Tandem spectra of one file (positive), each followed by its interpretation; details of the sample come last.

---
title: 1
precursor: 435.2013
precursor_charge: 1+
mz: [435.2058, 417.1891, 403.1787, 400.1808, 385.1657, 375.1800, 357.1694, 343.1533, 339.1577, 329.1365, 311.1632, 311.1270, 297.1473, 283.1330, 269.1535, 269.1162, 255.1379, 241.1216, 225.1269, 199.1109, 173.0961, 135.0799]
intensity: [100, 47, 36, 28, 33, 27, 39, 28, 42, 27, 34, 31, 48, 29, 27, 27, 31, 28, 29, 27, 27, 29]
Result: C23H31O8+; most likely C23H30O8 as [M+H]+. No structure assigned. Likely class: Prenol lipids. Observed at 7.2 min.
Peak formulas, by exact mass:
135.0799 = C9H11O+
173.0961 = C12H13O+
199.1109 = C14H15O+
225.1269 = C16H17O+
241.1216 = C16H17O2+
255.1379 = C17H19O2+
269.1162 = C17H17O3+
269.1535 = C18H21O2+
283.1330 = C18H19O3+
297.1473 = C19H21O3+
311.1632 = C20H23O3+
339.1577 = C21H23O4+
343.1533 = C20H23O5+
357.1694 = C21H25O5+
375.1800 = C21H27O6+
385.1657 = C22H25O6+
417.1891 = C23H29O7+
435.2058 = precursor

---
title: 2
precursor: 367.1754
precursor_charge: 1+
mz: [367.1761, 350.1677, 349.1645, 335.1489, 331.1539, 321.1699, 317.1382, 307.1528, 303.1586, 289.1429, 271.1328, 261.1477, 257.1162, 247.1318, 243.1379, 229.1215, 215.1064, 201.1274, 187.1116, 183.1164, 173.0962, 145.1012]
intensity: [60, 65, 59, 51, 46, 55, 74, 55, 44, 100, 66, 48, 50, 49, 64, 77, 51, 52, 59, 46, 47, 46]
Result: Ion formula C19H27O7+; adduct and structure open. Observed at 7.2 min.
Peak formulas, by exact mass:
145.1012 = C11H13+
173.0962 = C12H13O+
183.1164 = C14H15+
187.1116 = C13H15O+
201.1274 = C14H17O+
215.1064 = C14H15O2+
229.1215 = C15H17O2+
243.1379 = C16H19O2+
247.1318 = C15H19O3+
257.1162 = C16H17O3+
261.1477 = C16H21O3+
271.1328 = C17H19O3+
289.1429 = C17H21O4+
303.1586 = C18H23O4+
307.1528 = C17H23O5+
317.1382 = C18H21O5+
321.1699 = C18H25O5+
331.1539 = C19H23O5+
335.1489 = C18H23O6+
349.1645 = C19H25O6+
367.1761 = precursor

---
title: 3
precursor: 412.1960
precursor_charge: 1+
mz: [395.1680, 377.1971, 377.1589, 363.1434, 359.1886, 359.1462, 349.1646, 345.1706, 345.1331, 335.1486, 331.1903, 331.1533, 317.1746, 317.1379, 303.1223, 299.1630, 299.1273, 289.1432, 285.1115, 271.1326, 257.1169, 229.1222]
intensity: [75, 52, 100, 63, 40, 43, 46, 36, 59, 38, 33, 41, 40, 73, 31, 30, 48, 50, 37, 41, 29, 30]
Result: C20H30NO8+; most likely C20H26O8 as [M+NH4]+. No structure assigned. Observed at 7.3 min.
Peak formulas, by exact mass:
229.1222 = C15H17O2+
271.1326 = C17H19O3+
285.1115 = C17H17O4+
289.1432 = C17H21O4+
299.1273 = C18H19O4+
299.1630 = C19H23O3+
303.1223 = C17H19O5+
317.1379 = C18H21O5+
317.1746 = C19H25O4+
331.1533 = C19H23O5+
335.1486 = C18H23O6+
345.1331 = C19H21O6+
349.1646 = C19H25O6+
363.1434 = C19H23O7+
377.1589 = C20H25O7+
395.1680 = C20H27O8+

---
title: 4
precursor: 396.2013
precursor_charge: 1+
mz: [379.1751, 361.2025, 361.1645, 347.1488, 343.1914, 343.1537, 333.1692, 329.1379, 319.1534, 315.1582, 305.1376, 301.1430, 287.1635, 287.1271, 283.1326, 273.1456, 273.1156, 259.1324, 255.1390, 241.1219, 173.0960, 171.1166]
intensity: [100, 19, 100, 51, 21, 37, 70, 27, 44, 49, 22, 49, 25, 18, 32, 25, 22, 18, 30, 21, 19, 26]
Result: C20H30NO7+; most likely C20H26O7 as [M+NH4]+. No structure assigned. Observed at 7.3 min.
Peak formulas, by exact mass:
171.1166 = C13H15+
173.0960 = C12H13O+
255.1390 = C17H19O2+
259.1324 = C16H19O3+
283.1326 = C18H19O3+
287.1271 = C17H19O4+
287.1635 = C18H23O3+
301.1430 = C18H21O4+
305.1376 = C17H21O5+
315.1582 = C19H23O4+
319.1534 = C18H23O5+
329.1379 = C19H21O5+
333.1692 = C19H25O5+
343.1537 = C20H23O5+
347.1488 = C19H23O6+
361.1645 = C20H25O6+
379.1751 = C20H27O7+

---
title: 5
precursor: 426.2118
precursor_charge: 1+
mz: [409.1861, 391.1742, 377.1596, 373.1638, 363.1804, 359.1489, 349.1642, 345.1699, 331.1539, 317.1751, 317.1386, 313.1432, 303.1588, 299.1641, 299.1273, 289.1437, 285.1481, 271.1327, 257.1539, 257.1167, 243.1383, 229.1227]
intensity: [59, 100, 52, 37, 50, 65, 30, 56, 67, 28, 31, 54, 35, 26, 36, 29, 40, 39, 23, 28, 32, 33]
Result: C21H32NO8+; most likely C21H28O8 as [M+NH4]+. No structure assigned. Observed at 7.3 min.
Peak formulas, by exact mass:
229.1227 = C15H17O2+
243.1383 = C16H19O2+
257.1539 = C17H21O2+
285.1481 = C18H21O3+
289.1437 = C17H21O4+
299.1273 = C18H19O4+
299.1641 = C19H23O3+
303.1588 = C18H23O4+
313.1432 = C19H21O4+
317.1386 = C18H21O5+
317.1751 = C19H25O4+
331.1539 = C19H23O5+
345.1699 = C20H25O5+
349.1642 = C19H25O6+
359.1489 = C20H23O6+
363.1804 = C20H27O6+
373.1638 = C21H25O6+
377.1596 = C20H25O7+
391.1742 = C21H27O7+
409.1861 = C21H29O8+

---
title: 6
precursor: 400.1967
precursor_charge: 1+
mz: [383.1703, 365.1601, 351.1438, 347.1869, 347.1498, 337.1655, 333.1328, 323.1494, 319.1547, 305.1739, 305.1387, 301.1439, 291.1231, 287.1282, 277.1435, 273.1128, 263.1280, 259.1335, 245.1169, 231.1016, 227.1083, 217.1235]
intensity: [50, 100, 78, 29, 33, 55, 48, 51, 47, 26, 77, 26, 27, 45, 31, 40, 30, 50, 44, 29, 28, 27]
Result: C19H30NO8+; most likely C19H26O8 as [M+NH4]+. No structure assigned. Observed at 7.3 min.
Peak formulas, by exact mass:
259.1335 = C16H19O3+
263.1280 = C15H19O4+
273.1128 = C16H17O4+
277.1435 = C16H21O4+
287.1282 = C17H19O4+
291.1231 = C16H19O5+
301.1439 = C18H21O4+
305.1387 = C17H21O5+
305.1739 = C18H25O4+
319.1547 = C18H23O5+
323.1494 = C17H23O6+
333.1328 = C18H21O6+
337.1655 = C18H25O6+
347.1498 = C19H23O6+
351.1438 = C18H23O7+
365.1601 = C19H25O7+
383.1703 = C19H27O8+

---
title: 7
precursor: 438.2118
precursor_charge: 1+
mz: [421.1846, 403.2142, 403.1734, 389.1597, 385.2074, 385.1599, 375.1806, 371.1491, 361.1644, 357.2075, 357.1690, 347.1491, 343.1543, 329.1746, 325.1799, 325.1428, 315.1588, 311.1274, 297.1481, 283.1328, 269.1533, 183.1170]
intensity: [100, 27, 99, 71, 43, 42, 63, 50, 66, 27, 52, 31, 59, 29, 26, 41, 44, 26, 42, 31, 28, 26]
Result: C22H32NO8+; most likely C22H28O8 as [M+NH4]+. No structure assigned. Likely class: Prenol lipids. Observed at 7.4 min.
Peak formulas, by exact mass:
183.1170 = C14H15+
269.1533 = C18H21O2+
297.1481 = C19H21O3+
311.1274 = C19H19O4+
315.1588 = C19H23O4+
325.1428 = C20H21O4+
325.1799 = C21H25O3+
329.1746 = C20H25O4+
343.1543 = C20H23O5+
347.1491 = C19H23O6+
357.1690 = C21H25O5+
361.1644 = C20H25O6+
371.1491 = C21H23O6+
375.1806 = C21H27O6+
389.1597 = C21H25O7+
403.1734 = C22H27O7+
421.1846 = C22H29O8+

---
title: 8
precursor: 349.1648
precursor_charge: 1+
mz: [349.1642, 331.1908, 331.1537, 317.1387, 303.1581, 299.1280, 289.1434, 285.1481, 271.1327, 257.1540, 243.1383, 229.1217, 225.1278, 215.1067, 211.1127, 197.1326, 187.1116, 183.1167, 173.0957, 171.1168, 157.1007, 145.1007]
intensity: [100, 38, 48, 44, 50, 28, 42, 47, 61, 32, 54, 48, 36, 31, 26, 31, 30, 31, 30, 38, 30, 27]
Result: Ion formula C19H25O6+; adduct and structure open. Observed at 7.4 min.
Peak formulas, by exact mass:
145.1007 = C11H13+
157.1007 = C12H13+
171.1168 = C13H15+
173.0957 = C12H13O+
183.1167 = C14H15+
187.1116 = C13H15O+
197.1326 = C15H17+
211.1127 = C15H15O+
215.1067 = C14H15O2+
225.1278 = C16H17O+
229.1217 = C15H17O2+
243.1383 = C16H19O2+
257.1540 = C17H21O2+
271.1327 = C17H19O3+
285.1481 = C18H21O3+
289.1434 = C17H21O4+
299.1280 = C18H19O4+
303.1581 = C18H23O4+
317.1387 = C18H21O5+
331.1537 = C19H23O5+
349.1642 = precursor

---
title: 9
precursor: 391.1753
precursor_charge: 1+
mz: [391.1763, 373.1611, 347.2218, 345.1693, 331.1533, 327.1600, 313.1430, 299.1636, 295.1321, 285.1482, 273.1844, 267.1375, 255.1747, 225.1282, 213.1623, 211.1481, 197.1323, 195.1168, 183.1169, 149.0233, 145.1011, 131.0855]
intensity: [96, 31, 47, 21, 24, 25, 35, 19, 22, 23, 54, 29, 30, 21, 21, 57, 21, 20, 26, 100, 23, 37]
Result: Ion formula C21H27O7+; adduct and structure open. Observed at 7.4 min.
Peak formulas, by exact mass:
131.0855 = C10H11+
145.1011 = C11H13+
149.0233 = C8H5O3+
183.1169 = C14H15+
195.1168 = C15H15+
197.1323 = C15H17+
211.1481 = C16H19+
225.1282 = C16H17O+
255.1747 = C18H23O+
267.1375 = C18H19O2+
273.1844 = C18H25O2+
285.1482 = C18H21O3+
295.1321 = C19H19O3+
299.1636 = C19H23O3+
313.1430 = C19H21O4+
327.1600 = C20H23O4+
331.1533 = C19H23O5+
345.1693 = C20H25O5+
391.1763 = precursor

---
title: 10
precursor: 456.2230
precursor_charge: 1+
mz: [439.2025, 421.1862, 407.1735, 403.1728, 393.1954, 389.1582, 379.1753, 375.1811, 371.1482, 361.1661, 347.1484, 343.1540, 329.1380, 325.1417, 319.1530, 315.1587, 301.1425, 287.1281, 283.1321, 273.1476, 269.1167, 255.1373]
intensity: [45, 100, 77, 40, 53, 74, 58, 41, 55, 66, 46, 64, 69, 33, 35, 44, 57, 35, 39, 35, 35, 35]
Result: C22H34NO9+; most likely C22H30O9 as [M+NH4]+. No structure assigned. Observed at 7.4 min.
Peak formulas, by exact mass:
273.1476 = C17H21O3+
315.1587 = C19H23O4+
319.1530 = C18H23O5+
325.1417 = C20H21O4+
329.1380 = C19H21O5+
343.1540 = C20H23O5+
347.1484 = C19H23O6+
361.1661 = C20H25O6+
371.1482 = C21H23O6+
375.1811 = C21H27O6+
379.1753 = C20H27O7+
389.1582 = C21H25O7+
421.1862 = C22H29O8+

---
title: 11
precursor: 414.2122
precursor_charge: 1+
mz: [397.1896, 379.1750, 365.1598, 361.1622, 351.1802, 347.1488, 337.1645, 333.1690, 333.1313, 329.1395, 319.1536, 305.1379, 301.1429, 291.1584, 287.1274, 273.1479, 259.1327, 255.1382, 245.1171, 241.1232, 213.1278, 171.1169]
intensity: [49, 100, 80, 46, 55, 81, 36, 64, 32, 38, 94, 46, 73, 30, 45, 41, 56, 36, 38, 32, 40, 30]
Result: C20H32NO8+; most likely C20H28O8 as [M+NH4]+. No structure assigned. Observed at 7.4 min.
Peak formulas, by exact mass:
171.1169 = C13H15+
213.1278 = C15H17O+
255.1382 = C17H19O2+
273.1479 = C17H21O3+
287.1274 = C17H19O4+
291.1584 = C17H23O4+
301.1429 = C18H21O4+
305.1379 = C17H21O5+
319.1536 = C18H23O5+
329.1395 = C19H21O5+
333.1690 = C19H25O5+
337.1645 = C18H25O6+
347.1488 = C19H23O6+
351.1802 = C19H27O6+
365.1598 = C19H25O7+
379.1750 = C20H27O7+

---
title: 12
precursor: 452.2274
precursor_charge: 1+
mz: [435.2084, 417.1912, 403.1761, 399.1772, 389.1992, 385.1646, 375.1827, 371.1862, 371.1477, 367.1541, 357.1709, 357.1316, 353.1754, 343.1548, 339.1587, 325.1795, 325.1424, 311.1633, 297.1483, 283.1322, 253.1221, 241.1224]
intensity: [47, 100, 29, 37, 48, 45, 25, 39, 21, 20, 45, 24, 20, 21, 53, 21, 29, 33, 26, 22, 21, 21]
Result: C23H34NO8+; most likely C23H30O8 as [M+NH4]+. No structure assigned. Observed at 7.4 min.
Peak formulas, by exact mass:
241.1224 = C16H17O2+
311.1633 = C20H23O3+
325.1424 = C20H21O4+
325.1795 = C21H25O3+
339.1587 = C21H23O4+
343.1548 = C20H23O5+
353.1754 = C22H25O4+
357.1316 = C20H21O6+
357.1709 = C21H25O5+
367.1541 = C22H23O5+
371.1477 = C21H23O6+
371.1862 = C22H27O5+
385.1646 = C22H25O6+
403.1761 = C22H27O7+
417.1912 = C23H29O7+

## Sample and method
Source given for the study: environmental samples
Mass spectrometer: Q Exactive
Sample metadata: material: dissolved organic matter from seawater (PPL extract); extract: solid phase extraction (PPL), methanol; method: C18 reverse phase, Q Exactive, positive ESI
Dataset: Lab ETNP 2017 and 2018
Keywords: DOM, marine metabolomes
Repository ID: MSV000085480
